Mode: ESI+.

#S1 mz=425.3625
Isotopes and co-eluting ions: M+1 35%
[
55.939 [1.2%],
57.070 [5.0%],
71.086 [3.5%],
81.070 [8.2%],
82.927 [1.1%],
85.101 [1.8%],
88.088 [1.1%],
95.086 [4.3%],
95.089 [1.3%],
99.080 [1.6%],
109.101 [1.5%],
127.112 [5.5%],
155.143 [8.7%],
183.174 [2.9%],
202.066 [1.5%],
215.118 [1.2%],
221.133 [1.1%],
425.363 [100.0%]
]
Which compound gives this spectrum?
Ion formula C26H49O4+; adduct and structure open. May be an in-source fragment. Estimated probability 1.00. It comes off at 15.5 min. Collision energy 23.

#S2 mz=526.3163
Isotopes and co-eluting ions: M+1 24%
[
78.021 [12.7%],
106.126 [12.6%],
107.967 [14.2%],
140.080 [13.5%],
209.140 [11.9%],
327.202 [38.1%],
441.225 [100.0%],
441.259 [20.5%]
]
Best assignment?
No annotation. It comes off at 15.5 min. Collision energy 23.

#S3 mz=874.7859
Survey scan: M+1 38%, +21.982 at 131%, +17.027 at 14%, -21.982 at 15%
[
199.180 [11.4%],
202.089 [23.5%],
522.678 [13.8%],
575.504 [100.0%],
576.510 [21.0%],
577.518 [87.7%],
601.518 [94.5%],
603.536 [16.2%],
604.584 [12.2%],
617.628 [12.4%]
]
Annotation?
Peaks explained: 601.518 C39H69O4+, 577.518 C37H69O4+, 575.504 C37H67O4+. Level 3: TG 52:3 | C55H100O6 | [M+NH4]+. Sum composition; the individual chains are not resolved. It comes off at 15.6 min. Collision energy 23.

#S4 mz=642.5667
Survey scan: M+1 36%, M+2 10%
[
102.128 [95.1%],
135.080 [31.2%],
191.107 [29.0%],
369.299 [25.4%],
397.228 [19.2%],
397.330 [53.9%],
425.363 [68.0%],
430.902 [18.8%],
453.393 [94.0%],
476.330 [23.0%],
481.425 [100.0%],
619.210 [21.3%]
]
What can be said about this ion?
Ion formula C38H76NO6+; adduct and structure open. Class: Glycerolipids. Estimated probability 1.00. It comes off at 15.4 min. Collision energy 23.

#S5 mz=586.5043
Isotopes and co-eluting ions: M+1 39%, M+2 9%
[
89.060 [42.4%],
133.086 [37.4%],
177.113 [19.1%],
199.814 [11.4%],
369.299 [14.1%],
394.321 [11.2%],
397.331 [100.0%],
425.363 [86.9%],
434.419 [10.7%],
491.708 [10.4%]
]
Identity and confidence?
Best ion formula, uncertain: C34H68NO6+. It comes off at 15.6 min. Collision energy 23.

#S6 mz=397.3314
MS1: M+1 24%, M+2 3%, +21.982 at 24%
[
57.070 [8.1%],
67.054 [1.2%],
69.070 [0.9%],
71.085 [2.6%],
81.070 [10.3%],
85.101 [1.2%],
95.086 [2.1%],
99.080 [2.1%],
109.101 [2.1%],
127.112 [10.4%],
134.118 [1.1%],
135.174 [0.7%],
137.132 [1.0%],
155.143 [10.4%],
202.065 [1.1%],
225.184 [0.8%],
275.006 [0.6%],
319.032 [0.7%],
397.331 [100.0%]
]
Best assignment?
Main product ions: 155.143 C10H19O+, 127.112 C8H15O+. Ion formula C24H45O4+; adduct and structure open. Class: Fatty Acyls. Estimated probability 0.99. It comes off at 15.4 min. Collision energy 23.

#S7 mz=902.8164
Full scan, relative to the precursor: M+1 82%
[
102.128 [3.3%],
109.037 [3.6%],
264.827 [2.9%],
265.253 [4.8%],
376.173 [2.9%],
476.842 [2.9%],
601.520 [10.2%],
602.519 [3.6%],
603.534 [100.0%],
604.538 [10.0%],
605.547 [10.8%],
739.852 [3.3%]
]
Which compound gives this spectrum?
Main product ions: 603.534 C39H71O4+, 601.520 C39H69O4+, 265.253 C18H33O+. [M+NH4]+ of TG 54:3, C57H104O6 (rule-based lipid annotation). It comes off at 15.4 min. Collision energy 23.

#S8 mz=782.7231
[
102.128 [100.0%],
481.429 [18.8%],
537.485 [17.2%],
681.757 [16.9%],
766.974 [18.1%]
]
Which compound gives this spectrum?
Ion formula C48H96NO6+; adduct and structure open. Class: Glycerolipids. Estimated probability 0.96. It comes off at 15.6 min. Collision energy 23.

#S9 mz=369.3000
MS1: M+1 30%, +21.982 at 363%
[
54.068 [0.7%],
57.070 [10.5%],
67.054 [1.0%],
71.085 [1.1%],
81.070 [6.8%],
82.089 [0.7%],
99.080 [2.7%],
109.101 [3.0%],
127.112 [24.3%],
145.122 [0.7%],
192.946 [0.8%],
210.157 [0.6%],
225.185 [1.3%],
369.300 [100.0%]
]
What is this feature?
Ion formula C22H41O4+; adduct and structure open. Class: Fatty Acyls. May be an in-source fragment. Estimated probability 1.00. It comes off at 15.6 min. Collision energy 23.

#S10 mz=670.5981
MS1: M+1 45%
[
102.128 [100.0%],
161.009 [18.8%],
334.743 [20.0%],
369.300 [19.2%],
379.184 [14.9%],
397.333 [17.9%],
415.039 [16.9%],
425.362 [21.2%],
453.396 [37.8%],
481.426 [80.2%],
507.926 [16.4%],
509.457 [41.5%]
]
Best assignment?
Assigned ions: 509.457 C32H61O4+, 481.426 C30H57O4+, 425.362 C26H49O4+, 369.300 C22H41O4+. Ion formula C40H80NO6+; adduct and structure open. Class: Glycerolipids. Estimated probability 0.99. It comes off at 15.5 min. Collision energy 23.

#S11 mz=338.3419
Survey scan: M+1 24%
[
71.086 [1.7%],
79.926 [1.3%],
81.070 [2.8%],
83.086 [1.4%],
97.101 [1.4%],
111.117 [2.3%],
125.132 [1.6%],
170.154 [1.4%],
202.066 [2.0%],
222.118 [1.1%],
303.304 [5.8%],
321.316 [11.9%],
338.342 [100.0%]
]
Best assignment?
Fragment formulas: 321.316 C22H41O+, 303.304 C22H39+. Ion formula C22H44NO+; adduct and structure open. Class: Fatty Acyls. Estimated probability 1.00. It comes off at 15.6 min. Collision energy 23.

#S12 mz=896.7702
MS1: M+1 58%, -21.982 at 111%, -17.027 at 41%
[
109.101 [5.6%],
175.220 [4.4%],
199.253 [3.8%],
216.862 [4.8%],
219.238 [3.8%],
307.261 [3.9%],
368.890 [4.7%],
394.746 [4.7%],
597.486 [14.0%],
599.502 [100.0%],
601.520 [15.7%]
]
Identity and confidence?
Ion C57H102NO6+, likely [M+NH4]+ of C57H98O6; structure open. Class: Glycerolipids. Estimated probability 0.97. It comes off at 15.5 min. Collision energy 23.

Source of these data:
Species: Homo sapiens
Mass spectrometer: Thermo Orbitrap Exploris 240
Run details: material: cultured fibroblast cells; time: 72 hours post infection; treatment: mock infection; strain: HFF-hTERT fibroblasts; infection status: Uninfected; sample source: Primary human fibroblast cells (HFF)
Title: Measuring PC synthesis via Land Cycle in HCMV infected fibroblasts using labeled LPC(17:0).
